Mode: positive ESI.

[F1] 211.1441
strong (>30%): 211.1439 [C11H19N2O2+ (precursor)]
medium (5-30%): 59.0500 [C3H7O+] 70.0658 [C4H8N+] 86.0969 [C5H12N+] 87.0444 [C4H7O2+] 89.0600 117.0912 [C6H13O2+] 128.9508 133.0859 146.9612 147.9692 170.9849 183.1487 [C10H19N2O+] 195.1228
What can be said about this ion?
Likely formula C11H18N2O2 ([M+H]+, ion C11H19N2O2+). RT 5.0 min.

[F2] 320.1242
strong (>30%): 120.0809 [C8H10N+]
medium (5-30%): 70.0659 [C4H8N+] 113.0348 [C4H5N2O2+] 155.0449 [C6H7N2O3+] 166.0862 [C9H12NO2+]
weak (<5%): 85.0401 121.0841 320.1226 [C15H18N3O5+ (precursor)]
Identity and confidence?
C15H18N3O5+ fits the precursor and fragments; [M+H]+ of C15H17N3O5. Structure not assigned. RT 5.1 min.

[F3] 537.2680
strong (>30%): 70.0658 [C4H8N+] 173.0918 [C7H13N2O3+] 337.1865
medium (5-30%): 86.0969 [C5H12N+] 97.0604 116.0708 [C5H10NO2+] 127.0867 [C6H11N2O+] 169.1337 [C9H17N2O+] 266.1131 [C12H16N3O4+] 365.1815 [C17H25N4O5+] 422.2018 [C19H28N5O6+]
weak (<5%): 72.0813 86.0607 394.2079
Which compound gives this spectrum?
Likely formula C24H36N6O8 ([M+H]+, ion C24H37N6O8+). RT 5.1 min.
Structure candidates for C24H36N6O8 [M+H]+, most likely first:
  CC(C)C(NC(=O)C1CCCN1C(=O)CNC(=O)C1CCC(=O)N1)C(=O)NCC(=O)N1CCCC1C(=O)O (in silico) (0.15)
  something else (0.85)

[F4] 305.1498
strong (>30%): 112.0759 [C6H10NO+] 305.1500 [C16H21N2O4+ (precursor)]
medium (5-30%): 70.0658 [C4H8N+] 84.0814 [C5H10N+] 208.0962 [C11H14NO3+] 220.0840 259.1436 [C15H19N2O2+] 289.0598 291.0234
weak (<5%): 113.0793 162.0914 262.1555 287.1387
Annotation?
Level 4: C16H20N2O4 | [M+H]+. RT 5.1 min.

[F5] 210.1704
strong (>30%): 59.0499 [C3H7O+] 117.0911 [C6H13O2+]
medium (5-30%): 57.0343 [C3H5O+] 70.0657 86.0968 87.0446 [C4H7O2+] 107.0706 [C4H11O3+] 128.9511 175.0971 193.1432 [C9H21O4+]
weak (<5%): 98.0606 169.0975 183.1488 192.1014
Best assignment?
Likely formula C9H20O4 ([M+NH4]+, ion C9H24NO4+). Likely class: Organooxygen compounds. RT 5.2 min.
Structure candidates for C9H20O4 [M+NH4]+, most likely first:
  1-[2-(2-hydroxypropoxy)propoxy]propan-2-ol, CC(O)COCC(C)OCC(C)O (0.14)
  3-[3-(3-hydroxypropoxy)propoxy]propan-1-ol, OCCCOCCCOCCCO (0.12)
  2-[2-(2-hydroxypropoxy)propoxy]propan-1-ol, CC(O)COC(C)COC(C)CO (0.07)
  something else (0.67)

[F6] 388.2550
strong (>30%): 89.0601 [C4H9O2+] 133.0859 [C6H13O3+] 371.2271 [C16H35O9+]
medium (5-30%): 70.0658 177.1118 [C8H17O4+] 283.1744 [C12H27O7+]
weak (<5%): 72.0813 84.0814 86.0605 86.0968 87.0446 221.1390 327.1999 372.2314
Annotation?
Best structure, with high confidence: Octaethylene glycol, OCCOCCOCCOCCOCCOCCOCCOCCO (C16H34O9, [M+NH4]+). RT 5.2 min.
Structure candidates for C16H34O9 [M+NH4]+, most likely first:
  Octaethylene glycol, OCCOCCOCCOCCOCCOCCOCCOCCO (0.91)
  something else (0.09)

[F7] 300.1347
strong (>30%): 255.1124 [C15H15N2O2+] 283.1069 [C16H15N2O3+] 300.1339 [C16H18N3O3+ (precursor)]
medium (5-30%): 86.0971 [C5H12N+] 256.1153
weak (<5%): 70.0657 97.0607 197.1647 284.1104
What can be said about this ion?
Likely formula C16H17N3O3 ([M+H]+, ion C16H18N3O3+). RT 5.2 min.

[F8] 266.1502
strong (>30%): 178.1339 [C10H16N3+] 220.1446 [C12H18N3O+] 224.1391 [C11H18N3O2+] 266.1508 [C13H20N3O3+ (precursor)]
medium (5-30%): 102.0918 [C5H12NO+] 123.0921 [C7H11N2+] 135.0914 [C8H11N2+] 161.1077 [C10H13N2+] 193.1379 235.1685
weak (<5%): 70.0657 [C4H8N+] 97.0523 163.1232 [C10H15N2+] 202.1073
Identity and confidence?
Likely formula C13H19N3O3 ([M+H]+, ion C13H20N3O3+). RT 5.2 min.

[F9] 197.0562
strong (>30%): 140.0341 [C6H6NO3+] 151.0501 [C7H7N2O2+] 197.0556 [C8H9N2O4+ (precursor)]
medium (5-30%): 72.0814 112.0394 [C5H6NO2+] 113.9638 126.9555 131.9743 179.0452 [C8H7N2O3+]
weak (<5%): 70.0658 73.0291 [C3H5O2+] 144.9660 152.0538 169.1331
What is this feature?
Likely formula C8H8N2O4 ([M+H]+, ion C8H9N2O4+). RT 5.2 min.
Structure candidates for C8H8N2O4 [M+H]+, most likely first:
  6-(methoxycarbamoyl)pyridine-2-carboxylic acid, CONC(=O)c1cccc(C(=O)O)n1 (0.29)
  something else (0.71)

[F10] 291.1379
strong (>30%): 56.0503 [C3H6N+] 114.0915 [C6H12NO+] 144.0655 [C6H10NO3+] 148.0789 [C6H14NOS+] 291.1368 [C12H23N2O4S+ (precursor)]
medium (5-30%): 70.0661 [C4H8N+] 98.0604 [C5H8NO+] 221.0954 [C8H17N2O3S+] 245.1321 [C11H21N2O2S+] 249.1264 [C10H21N2O3S+] 273.1263 [C12H21N2O3S+]
weak (<5%): 158.0271 203.0845 203.1191
Which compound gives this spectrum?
Likely formula C12H22N2O4S ([M+H]+, ion C12H23N2O4S+). RT 5.2 min.

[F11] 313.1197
strong (>30%): 313.1187 [C12H22N2NaO4S+ (precursor)]
medium (5-30%): 70.0658 [C4H8N+] 84.0812 [C5H10N+] 86.0969 [C5H12N+] 98.0968 [C6H12N+] 116.0706 [C5H10NO2+] 169.1329 [C9H17N2O+] 193.0348 215.1391 [C10H19N2O3+] 225.1031 [C9H18N2NaOS+]
weak (<5%): 74.0947 155.1178 [C8H15N2O+] 197.1289 [C10H17N2O2+] 226.0885 [C11H16NO2S+]
Which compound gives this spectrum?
Likely formula C12H22N2O4S ([M+Na]+, ion C12H22N2NaO4S+). This ion alone may not settle the call. RT 5.3 min.

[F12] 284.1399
strong (>30%): 249.1019 [C16H13N2O+] 267.1125 [C16H15N2O2+] 284.1389 [C16H18N3O2+ (precursor)]
medium (5-30%): 223.1227 [C15H15N2+] 237.1018 [C15H13N2O+] 250.1053 266.1282 [C16H16N3O+] 268.1158
weak (<5%): 70.0657 153.0479 243.0791
Annotation?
Likely formula C16H17N3O2 ([M+H]+, ion C16H18N3O2+). RT 5.3 min.

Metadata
The study covers: Maribacter ulvicola strain DSM 15366, Algoriphagus sp. PR1, Zobellia uliginosa, Labrenzia sp. 011
Extract: SPE with methanol steps (20, 50, 100%)
Medium: marine broth
Study: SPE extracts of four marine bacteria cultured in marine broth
